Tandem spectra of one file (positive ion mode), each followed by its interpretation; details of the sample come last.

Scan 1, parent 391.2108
57.0707 999 C4H9+
85.0653 129 C5H9O+
91.0546 35
93.0703 32
97.0651 35
99.0444 41 C5H7O2+
105.0702 381 C8H9+
107.0859 59 C8H11+
111.0443 92 C6H7O2+
119.0856 42 C9H11+
121.1017 44 C9H13+
145.1010 275 C11H13+
147.1168 53 C11H15+
149.0594 48 C9H9O2+
165.0909 40 C10H13O2+
169.0492 35
173.0960 69 C12H13O+
183.1019 81 C10H15O3+
191.1065 299 C12H15O2+
197.1326 44 C15H17+
201.0908 118 C13H13O2+
223.1324 36
225.1272 40 C16H17O+
243.1378 625 C16H19O2+
244.1414 35
253.1062 34
261.1479 67 C16H21O3+
271.1332 38
285.1487 67 C18H21O3+
289.1429 142 C17H21O4+
307.1536 43 C17H23O5+ (loss of C5H8O)
327.1951 338 C21H27O3+ (loss of CH2O2 + H2O)
329.2105 270 C21H29O3+ (loss of CH2O3)
355.1901 32
373.2006 584 C22H29O5+ (loss of H2O)
391.2108 440 C22H31O6+ precursor
Result: Ion C22H31O6+, likely [M+H]+ of C22H30O6; structure open. CE 27.5.

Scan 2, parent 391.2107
55.0546 65 C4H7+
57.0707 313 C4H9+
67.0549 176 C5H7+
81.0705 98 C6H9+
83.0133 95 C4H3O2+
85.0652 79 C5H9O+
91.0546 70 C7H7+
93.0703 137 C7H9+
95.0496 71 C6H7O+
95.0859 77 C7H11+
105.0338 321 C7H5O+
105.0701 81 C8H9+
107.0857 127 C8H11+
109.1014 374 C8H13+
121.1013 96 C9H13+
133.1011 64 C10H13+
145.1010 124 C11H13+
153.0544 134 C8H9O3+
163.1117 91 C11H15O+
177.0909 79 C11H13O2+
179.0339 67 C9H7O4+
191.0700 168 C11H11O3+
191.1063 89 C12H15O2+
219.1014 470 C13H15O3+
237.1117 397 C13H17O4+
247.1326 97 C15H19O3+
263.1276 119 C15H19O4+
265.1431 104 C15H21O4+
271.1324 86 C17H19O3+
289.1429 178 C17H21O4+
307.1535 840 C17H23O5+ (loss of C5H8O)
355.1896 115 C22H27O4+ (loss of 2 H2O)
357.2054 296
373.2003 405 C22H29O5+ (loss of H2O)
374.2061 65
391.2111 999 C22H31O6+ precursor
Result: The ion is C22H31O6+. CE 27.5.

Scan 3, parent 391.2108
57.0707 110 C4H9+
83.0132 59 C4H3O2+
85.0652 42 C5H9O+
91.0547 45 C7H7+
93.0703 55 C7H9+
95.0859 73 C7H11+
105.0339 50 C7H5O+
105.0702 82 C8H9+
107.0857 89 C8H11+
109.1015 43 C8H13+
121.1014 89 C9H13+
133.1009 75 C10H13+
135.0802 37
145.1010 52 C11H13+
149.0962 35
153.0544 41 C8H9O3+
163.0750 48 C10H11O2+
173.0963 42 C12H13O+
177.0547 50 C10H9O3+
177.0907 130 C11H13O2+
191.1065 73 C12H15O2+
201.0909 57 C13H13O2+
219.1013 775 C13H15O3+
237.1118 999 C13H17O4+
245.1169 38
263.1274 129 C15H19O4+
283.1320 34
289.1430 41 C17H21O4+
307.1528 83
315.1590 36
339.1952 38
355.1902 35
357.2054 790
358.2097 52
373.2005 86 C22H29O5+ (loss of H2O)
391.2111 391 C22H31O6+ precursor
Result: The ion is C22H31O6+. CE 27.5.

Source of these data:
Organism listed for the study: Hypericum longistylum
Mass spectrometer: Q Exactive
Study: Reference metabolome of Hypericum longistylum, several tissues, redundant spectra removed
